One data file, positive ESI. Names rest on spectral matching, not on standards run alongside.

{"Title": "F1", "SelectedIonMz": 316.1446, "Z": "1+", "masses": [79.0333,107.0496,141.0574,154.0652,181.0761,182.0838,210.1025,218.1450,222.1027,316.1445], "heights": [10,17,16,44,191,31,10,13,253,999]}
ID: Likely formula C20H17N3O ([M+H]+, ion C20H18N3O+). It comes off at 3.9 min.
Annotated peaks: 316.1445 C20H18N3O+ precursor | 222.1027 C14H12N3+ | 182.0838 C12H10N2+• | 181.0761 C12H9N2+ | 154.0652 C11H8N+ | 107.0496 C7H7O+

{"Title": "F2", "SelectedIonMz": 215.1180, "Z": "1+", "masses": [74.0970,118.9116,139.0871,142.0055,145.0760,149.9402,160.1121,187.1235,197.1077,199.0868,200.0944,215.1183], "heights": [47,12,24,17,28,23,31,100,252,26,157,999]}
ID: Likely formula C13H14N2O ([M+H]+, ion C13H15N2O+). It comes off at 4.0 min.
Ranked candidates for C13H14N2O [M+H]+: 3,3,5-trimethyl-1,7-dihydropyrrolo[3,2-f]indol-2-one, Cc1c[nH]c2cc3c(cc12)C(C)(C)C(=O)N3, p=0.16 | CC1(C)C(=O)c2ccc(C#N)nc2C1(C)C, p=0.03 | not listed, p=0.81
Annotated peaks: 215.1183 C13H15N2O+ precursor | 200.0944 C12H12N2O+• | 199.0868 C12H11N2O+ | 197.1077 C13H13N2+ | 187.1235 C12H15N2+ | 160.1121 C11H14N+ | 145.0760 C9H9N2+ | 139.0871 C7H11N2O+

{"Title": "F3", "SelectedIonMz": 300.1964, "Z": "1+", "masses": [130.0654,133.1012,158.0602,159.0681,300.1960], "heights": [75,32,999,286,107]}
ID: Composition C19H26NO2+; not identified further. It comes off at 4.0 min.
Annotated peaks: 300.1960 C19H26NO2+ precursor | 159.0681 C10H9NO+• | 158.0602 C10H8NO+ | 130.0654 C9H8N+

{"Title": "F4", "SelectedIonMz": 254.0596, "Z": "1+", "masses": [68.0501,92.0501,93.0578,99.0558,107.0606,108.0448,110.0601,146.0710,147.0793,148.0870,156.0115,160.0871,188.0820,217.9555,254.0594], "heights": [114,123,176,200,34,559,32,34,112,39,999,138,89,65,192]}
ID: Likely formula C10H11N3O3S ([M+H]+, ion C10H12N3O3S+). Class: Benzene and substituted derivatives. It comes off at 4.0 min.
Annotated peaks: 254.0594 C10H12N3O3S+ precursor | 188.0820 C10H10N3O+ | 160.0871 C9H10N3+ | 156.0115 C6H6NO2S+ | 147.0793 C8H9N3+• | 108.0448 C6H6NO+ | 99.0558 C4H7N2O+ | 93.0578 C6H7N+• | 92.0501 C6H6N+ | 68.0501 C4H6N+

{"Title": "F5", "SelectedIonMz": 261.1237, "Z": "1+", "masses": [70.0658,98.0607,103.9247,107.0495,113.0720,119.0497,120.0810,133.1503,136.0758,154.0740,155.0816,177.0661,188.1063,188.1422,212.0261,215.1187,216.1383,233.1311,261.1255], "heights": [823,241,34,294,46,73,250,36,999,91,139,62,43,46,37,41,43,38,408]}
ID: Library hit: cyclo(tyrosyl-prolyl); C14H16N2O3; [M+H]+; O=C1C(Cc2ccc(O)cc2)N=C(O)C2CCCN12. Belongs to Carboxylic acids and derivatives. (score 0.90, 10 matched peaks). It comes off at 4.0 min.
Annotated peaks: 261.1255 C14H17N2O3+ precursor | 155.0816 C7H11N2O2+ (piece *C1N=C(O)C2CCCN2C1=O) | 136.0758 C8H10NO+ tyrosine immonium | 119.0497 C8H7O+ | 113.0720 C5H9N2O+ | 107.0495 C7H7O+ hydroxybenzyl | 98.0607 C5H8NO+ | 70.0658 C4H8N+ pyrrolinium (proline/pyrrolidine immonium)

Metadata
Organism or sample type: Bacillus subtilis
Sample metadata: treatment: sulfamethoxazole
Study: ChemProp2-Xenobiotic Metabolism
